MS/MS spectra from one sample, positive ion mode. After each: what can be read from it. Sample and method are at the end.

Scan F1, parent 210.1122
DOMINANT (> 70 %):
210.113 [precursor]
MINOR (10–30 %):
124.076 [C7H10NO+ (loss of C4H6O2)] 136.076 [C8H10NO+ (loss of C3H6O2)]
TRACE (≤ 10 %):
56.915 78.889 81.070 [C6H9+ (loss of C5H7NO3)] 84.960 86.964 121.905 122.132 123.081 [C8H11O+ (loss of C3H5NO2)] 149.133 151.099 [C9H13NO+•] 164.107 [C10H14NO+ (loss of CH2O2)] 165.091 [C10H13O2+ (loss of CH3NO)] 192.101 [C11H14NO2+ (loss of H2O)]
Annotation: C11H16NO3+; most likely C11H15NO3 as [M+H]+. No structure assigned. Estimated probability 0.90. RT = 3.8 min.
Possible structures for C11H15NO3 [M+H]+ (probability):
- p-Lactophenetide, CCOc1ccc(NC(=O)C(C)O)cc1: 32%
- none of these: 68%

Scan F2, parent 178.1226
DOMINANT (> 70 %):
178.123 [precursor]
MAJOR (30–70 %):
119.049 [C8H7O+ (loss of C3H9N)]
MINOR (10–30 %):
58.066 [C3H8N+ (loss of C8H8O)] 88.022 91.054 [C7H7+ (loss of C4H9NO)]
TRACE (≤ 10 %):
80.977 99.005 132.080 [C9H10N+ (loss of C2H6O)] 146.962 155.975
Annotation: Composition C11H16NO+; not identified further. Estimated probability 1.00. RT = 5.8 min.
Possible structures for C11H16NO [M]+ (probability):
- (3-formylphenyl)methyl-trimethylazanium, C[N+](C)(C)Cc1cccc(C=O)c1: 34%
- (2-formylphenyl)methyl-trimethylazanium, C[N+](C)(C)Cc1ccccc1C=O: 27%
- trimethyl(phenacyl)azanium, C[N+](C)(C)CC(=O)c1ccccc1: 16%
- (4-formylphenyl)methyl-trimethylazanium, C[N+](C)(C)Cc1ccc(C=O)cc1: 4%
- none of these: 19%

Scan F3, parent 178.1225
DOMINANT (> 70 %):
178.122 [precursor]
MAJOR (30–70 %):
119.049 [C8H7O+ (loss of C3H9N)]
MINOR (10–30 %):
58.066 [C3H8N+ (loss of C8H8O)] 88.022 91.054 [C7H7+ (loss of C4H9NO)]
TRACE (≤ 10 %):
59.073 128.951 132.081 [C9H10N+ (loss of C2H6O)] 136.077 146.962 155.974 173.833
Annotation: Composition C11H16NO+; not identified further. Estimated probability 1.00. RT = 6.4 min.
Possible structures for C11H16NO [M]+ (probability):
- (3-formylphenyl)methyl-trimethylazanium, C[N+](C)(C)Cc1cccc(C=O)c1: 34%
- (2-formylphenyl)methyl-trimethylazanium, C[N+](C)(C)Cc1ccccc1C=O: 27%
- trimethyl(phenacyl)azanium, C[N+](C)(C)CC(=O)c1ccccc1: 16%
- (4-formylphenyl)methyl-trimethylazanium, C[N+](C)(C)Cc1ccc(C=O)cc1: 4%
- none of these: 19%

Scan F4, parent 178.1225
DOMINANT (> 70 %):
178.123 [precursor]
MAJOR (30–70 %):
119.049 [C8H7O+ (loss of C3H9N)]
MINOR (10–30 %):
58.066 [C3H8N+ (loss of C8H8O)] 91.054 [C7H7+ (loss of C4H9NO)] 155.975
TRACE (≤ 10 %):
65.901 88.022 91.925 105.069 [C8H9+ (loss of C3H7NO)] 114.903 117.059 128.951 146.961
Annotation: Composition C11H16NO+; not identified further. Estimated probability 1.00. RT = 6.9 min.
Possible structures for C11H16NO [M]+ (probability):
- (3-formylphenyl)methyl-trimethylazanium, C[N+](C)(C)Cc1cccc(C=O)c1: 34%
- (2-formylphenyl)methyl-trimethylazanium, C[N+](C)(C)Cc1ccccc1C=O: 27%
- trimethyl(phenacyl)azanium, C[N+](C)(C)CC(=O)c1ccccc1: 16%
- (4-formylphenyl)methyl-trimethylazanium, C[N+](C)(C)Cc1ccc(C=O)cc1: 4%
- none of these: 19%

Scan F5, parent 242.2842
DOMINANT (> 70 %):
242.284 [precursor]
MAJOR (30–70 %):
57.070 [C4H9+ (loss of C12H27N)]
MINOR (10–30 %):
71.086 [C5H11+ (loss of C11H25N)] 85.101 [C6H13+ (loss of C10H23N)]
TRACE (≤ 10 %):
75.002 87.866 178.961 184.888 187.116
Annotation: Composition C16H36N+; not identified further. Likely class: Organonitrogen compounds. Estimated probability 1.00. RT = 7.1 min

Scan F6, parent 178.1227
DOMINANT (> 70 %):
178.123 [precursor]
MAJOR (30–70 %):
119.049 [C8H7O+ (loss of C3H9N)]
MINOR (10–30 %):
58.066 [C3H8N+ (loss of C8H8O)] 91.054 [C7H7+ (loss of C4H9NO)] 155.975
TRACE (≤ 10 %):
69.007 73.879 88.022 131.061 132.081 [C9H10N+ (loss of C2H6O)] 141.960 146.962 155.935
Annotation: Composition C11H16NO+; not identified further. Estimated probability 1.00. RT = 7.4 min.
Possible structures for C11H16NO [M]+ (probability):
- (3-formylphenyl)methyl-trimethylazanium, C[N+](C)(C)Cc1cccc(C=O)c1: 34%
- (2-formylphenyl)methyl-trimethylazanium, C[N+](C)(C)Cc1ccccc1C=O: 27%
- trimethyl(phenacyl)azanium, C[N+](C)(C)CC(=O)c1ccccc1: 16%
- (4-formylphenyl)methyl-trimethylazanium, C[N+](C)(C)Cc1ccc(C=O)cc1: 4%
- none of these: 19%

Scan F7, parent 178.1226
DOMINANT (> 70 %):
178.123 [precursor]
MAJOR (30–70 %):
119.049 [C8H7O+ (loss of C3H9N)]
MINOR (10–30 %):
58.066 [C3H8N+ (loss of C8H8O)] 88.022 91.054 [C7H7+ (loss of C4H9NO)]
TRACE (≤ 10 %):
54.945 55.935 121.101 [C9H13+ (loss of C2H3NO)] 132.081 [C9H10N+ (loss of C2H6O)] 136.048 155.975
Annotation: Composition C11H16NO+; not identified further. Estimated probability 1.00. RT = 7.9 min.
Possible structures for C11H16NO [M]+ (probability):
- (3-formylphenyl)methyl-trimethylazanium, C[N+](C)(C)Cc1cccc(C=O)c1: 34%
- (2-formylphenyl)methyl-trimethylazanium, C[N+](C)(C)Cc1ccccc1C=O: 27%
- trimethyl(phenacyl)azanium, C[N+](C)(C)CC(=O)c1ccccc1: 16%
- (4-formylphenyl)methyl-trimethylazanium, C[N+](C)(C)Cc1ccc(C=O)cc1: 4%
- none of these: 19%

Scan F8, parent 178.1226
DOMINANT (> 70 %):
178.123 [precursor]
MAJOR (30–70 %):
119.049 [C8H7O+ (loss of C3H9N)]
MINOR (10–30 %):
58.066 [C3H8N+ (loss of C8H8O)] 88.022 91.054 [C7H7+ (loss of C4H9NO)]
TRACE (≤ 10 %):
55.000 136.049
Annotation: Composition C11H16NO+; not identified further. Estimated probability 1.00. RT = 8.4 min.
Possible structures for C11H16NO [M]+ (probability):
- (3-formylphenyl)methyl-trimethylazanium, C[N+](C)(C)Cc1cccc(C=O)c1: 34%
- (2-formylphenyl)methyl-trimethylazanium, C[N+](C)(C)Cc1ccccc1C=O: 27%
- trimethyl(phenacyl)azanium, C[N+](C)(C)CC(=O)c1ccccc1: 16%
- (4-formylphenyl)methyl-trimethylazanium, C[N+](C)(C)Cc1ccc(C=O)cc1: 4%
- none of these: 19%

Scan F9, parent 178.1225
DOMINANT (> 70 %):
178.123 [precursor]
MAJOR (30–70 %):
119.049 [C8H7O+ (loss of C3H9N)]
MINOR (10–30 %):
58.066 [C3H8N+ (loss of C8H8O)] 91.054 [C7H7+ (loss of C4H9NO)]
TRACE (≤ 10 %):
65.012 88.022 98.870 161.068
Annotation: Composition C11H16NO+; not identified further. Estimated probability 1.00. RT = 8.9 min.
Possible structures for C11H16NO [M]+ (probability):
- (3-formylphenyl)methyl-trimethylazanium, C[N+](C)(C)Cc1cccc(C=O)c1: 34%
- (2-formylphenyl)methyl-trimethylazanium, C[N+](C)(C)Cc1ccccc1C=O: 27%
- trimethyl(phenacyl)azanium, C[N+](C)(C)CC(=O)c1ccccc1: 16%
- (4-formylphenyl)methyl-trimethylazanium, C[N+](C)(C)Cc1ccc(C=O)cc1: 4%
- none of these: 19%

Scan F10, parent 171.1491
DOMINANT (> 70 %):
89.071 [C3H9N2O+ (loss of C6H10)] 171.149 [precursor]
MAJOR (30–70 %):
72.045 [C3H6NO+ (loss of C6H13N)] 100.112 [C6H14N+ (loss of C3H5NO)] 130.061
MINOR (10–30 %):
62.982 83.086 [C6H11+ (loss of C3H8N2O)]
TRACE (≤ 10 %):
53.001 55.055 [C4H7+ (loss of C5H12N2O)] 89.003 153.918
Annotation: C9H19N2O+; most likely C9H18N2O as [M+H]+. No structure assigned. Estimated probability 0.95. RT = 9.3 min
